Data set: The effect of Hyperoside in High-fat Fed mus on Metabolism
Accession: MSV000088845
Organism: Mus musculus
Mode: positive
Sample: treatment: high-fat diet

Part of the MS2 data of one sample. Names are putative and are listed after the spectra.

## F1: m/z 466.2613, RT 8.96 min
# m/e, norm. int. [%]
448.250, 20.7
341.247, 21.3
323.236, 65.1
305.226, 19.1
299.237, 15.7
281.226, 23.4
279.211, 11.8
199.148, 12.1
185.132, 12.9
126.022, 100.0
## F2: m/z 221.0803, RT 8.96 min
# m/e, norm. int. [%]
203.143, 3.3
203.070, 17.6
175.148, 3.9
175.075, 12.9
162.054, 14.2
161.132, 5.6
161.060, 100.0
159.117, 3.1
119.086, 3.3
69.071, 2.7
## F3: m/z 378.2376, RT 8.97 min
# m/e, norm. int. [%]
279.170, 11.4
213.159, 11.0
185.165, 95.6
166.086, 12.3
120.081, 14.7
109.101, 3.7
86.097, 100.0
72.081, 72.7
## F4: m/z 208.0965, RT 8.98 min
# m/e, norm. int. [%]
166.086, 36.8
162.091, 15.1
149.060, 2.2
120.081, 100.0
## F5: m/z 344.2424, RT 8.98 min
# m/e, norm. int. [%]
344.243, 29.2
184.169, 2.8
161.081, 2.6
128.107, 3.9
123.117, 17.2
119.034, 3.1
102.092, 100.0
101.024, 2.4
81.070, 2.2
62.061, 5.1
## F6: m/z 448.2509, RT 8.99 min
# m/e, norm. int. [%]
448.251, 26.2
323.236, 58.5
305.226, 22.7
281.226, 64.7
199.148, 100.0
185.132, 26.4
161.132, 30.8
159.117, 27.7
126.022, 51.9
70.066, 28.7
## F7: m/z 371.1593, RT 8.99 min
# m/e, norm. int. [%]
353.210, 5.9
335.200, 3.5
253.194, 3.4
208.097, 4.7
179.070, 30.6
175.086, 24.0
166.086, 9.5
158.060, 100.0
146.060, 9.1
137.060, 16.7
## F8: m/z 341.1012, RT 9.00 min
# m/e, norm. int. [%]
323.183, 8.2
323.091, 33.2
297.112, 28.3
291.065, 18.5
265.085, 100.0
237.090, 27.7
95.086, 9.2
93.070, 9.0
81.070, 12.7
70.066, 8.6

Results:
F1 (466.2613): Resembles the [M+H-2H2O]+ spectrum of taurohyocholic acid (CC(CCC(=O)NCCS(=O)(=O)O)C1CCC2C3C(O)C(O)C4CC(O)CCC4(C)C3CCC12C, m/z 480.2778); the precursor differs by -CH2. That gives C25H40NO5S+. The formula is firmer than the structure.
Fragment ions: 126.022: C2H8NO3S+ | 185.132: C14H17+ | 199.148: C15H19+ | 305.226: C23H29+ | 323.236: C23H31O+ | 341.247: C23H33O2+
F2 (221.0803): Ion formula C12H13O4+; adduct and structure open.
Fragment ions: 161.060: C10H9O2+ (C2H4O2 lost) | 175.075: C11H11O2+ (CH2O2 lost) | 203.070: C12H11O3+ (H2O lost)
F3 (378.2376): C20H32N3O4+; most likely C20H31N3O4 as [M+H]+. No structure assigned. Likely class: Polypeptides.
Fragment ions: 72.081: C4H10N+ | 86.097: C5H12N+ | 120.081: C8H10N+ | 166.086: C9H12NO2+ | 185.165: C10H21N2O+ | 213.159: C11H21N2O2+ | 279.170: C15H23N2O3+ (C5H9NO lost)
Chance of each structure for C20H31N3O4 [M+H]+: Ile-Val-Phe, CCC(C)C(N)C(=O)NC(C(=O)NC(Cc1ccccc1)C(=O)O)C(C)C: 44% | Leu-Val-Phe, CC(C)CC(N)C(=O)NC(C(=O)NC(Cc1ccccc1)C(=O)O)C(C)C: 4% | Val-Ile-Phe, CCC(C)C(NC(=O)C(N)C(C)C)C(=O)NC(Cc1ccccc1)C(=O)O: 3% | other: 49%
F4 (208.0965): Neutral formula C11H13NO3 ([M+H]+); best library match N-acetylphenylalanine, SMILES CC(=O)NC(Cc1ccccc1)C(=O)O. Regioisomers cannot be ruled out by MS2. Compound class: Carboxylic acids and derivatives.
Fragment ions: 120.081: C8H10N+ phenylalanine immonium | 149.060: C9H9O2+ (C2H5NO lost) | 162.091: C10H12NO+ (CH2O2 lost) | 166.086: C9H12NO2+ (C2H2O lost)
F5 (344.2424): C18H34NO5+; most likely C18H33NO5 as [M+H]+. No structure assigned. Likely class: Fatty Acyls.
Fragment ions: 62.061: C2H8NO+ | 102.092: C5H12NO+ | 123.117: C9H15+ | 344.243: precursor
Chance of each structure for C18H33NO5 [M+H]+: CCCOC(=O)CCC(=O)OC1CC(C)(C)N(CCO)C(C)(C)C1 (in silico): 7% | CC(C)OC(=O)CCC(=O)OC1CC(C)(C)N(CCO)C(C)(C)C1 (in silico): 4% | other: 89%
F6 (448.2509): Level 3: related to the [M+H-2H2O]+ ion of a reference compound, CC(CC(=O)NCCS(=O)(=O)O)C1CCC2C3C(O)CC4CC(O)CCC4(C)C3CCC12C, with -H2 (-2.0157 Da). Ion formula C25H38NO4S+. The scaffold is a hypothesis. May be an in-source fragment of F1.
Fragment ions: 126.022: C2H8NO3S+ | 159.117: C12H15+ | 161.132: C12H17+ | 185.132: C14H17+ | 199.148: C15H19+ | 281.226: C21H29+ | 305.226: C23H29+ | 323.236: C23H31O+ | 448.251: precursor
F7 (371.1593): C20H23N2O5+; most likely C20H22N2O5 as [M+H]+. No structure assigned.
Fragment ions: 137.060: C8H9O2+ | 146.060: C9H8NO+ | 158.060: C10H8NO+ | 166.086: C9H12NO2+ | 175.086: C10H11N2O+ | 179.070: C10H11O3+ | 208.097: C11H14NO3+
Chance of each structure for C20H22N2O5 [M+H]+: COc1cc(CCC(=O)NCCC2(O)C(=O)Nc3ccccc32)ccc1O (in silico): 14% | other: 86%
F8 (341.1012): C19H17O6+; most likely C19H16O6 as [M+H]+. No structure assigned.
Fragment ions: 81.070: C6H9+ | 93.070: C7H9+ | 95.086: C7H11+ | 237.090: C16H13O2+ | 265.085: C17H13O3+ (C2H4O3 lost) | 291.065: C18H11O4+ (CH6O2 lost) | 297.112: C18H17O4+ (CO2 lost) | 323.091: C19H15O5+ (H2O lost)
